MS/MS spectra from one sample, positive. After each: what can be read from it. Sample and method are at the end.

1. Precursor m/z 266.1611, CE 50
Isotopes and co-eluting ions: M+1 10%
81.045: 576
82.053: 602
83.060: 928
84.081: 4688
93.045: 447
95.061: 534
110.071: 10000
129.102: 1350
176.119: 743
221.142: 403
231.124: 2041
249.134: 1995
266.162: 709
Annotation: Ion formula C12H20N5O2+; adduct and structure open. RT = 1026 s.
Assigned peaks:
  266.162 = C12H20N5O2+ (precursor)
  249.134 = C12H17N4O2+ loss of NH3
  231.124 = C12H15N4O+ loss of H2O + NH3
  176.119 = C10H14N3+ loss of C2H6N2O2
  129.102 = C6H13N2O+
  110.071 = C5H8N3+
  95.061 = C5H7N2+
  93.045 = C5H5N2+
  84.081 = C5H10N+
  83.060 = C4H7N2+
  81.045 = C4H5N2+

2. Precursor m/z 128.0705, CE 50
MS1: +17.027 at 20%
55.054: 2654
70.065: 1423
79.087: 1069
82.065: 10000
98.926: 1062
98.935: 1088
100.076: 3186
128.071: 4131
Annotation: Ion formula C6H10NO2+; adduct and structure open. RT = 1026 s.
Assigned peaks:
  128.071 = C6H10NO2+ (precursor)
  100.076 = C5H10NO+ loss of CO
  82.065 = C5H8N+ loss of CH2O2
  70.065 = C4H8N+ loss of C2H2O2
  55.054 = C4H7+ loss of C2H3NO2

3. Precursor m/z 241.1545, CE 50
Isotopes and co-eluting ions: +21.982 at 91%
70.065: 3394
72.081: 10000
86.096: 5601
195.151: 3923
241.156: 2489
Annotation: Ion formula C12H21N2O3+; adduct and structure open. RT = 1027 s.
Assigned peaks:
  241.156 = C12H21N2O3+ (precursor)
  86.096 = C5H12N+
  72.081 = C4H10N+
  70.065 = C4H8N+

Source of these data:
Acquired on: Thermo Orbitrap Exploris 240
Run type: pooled QC
Sample metadata: material: Bacterial cells
Dataset: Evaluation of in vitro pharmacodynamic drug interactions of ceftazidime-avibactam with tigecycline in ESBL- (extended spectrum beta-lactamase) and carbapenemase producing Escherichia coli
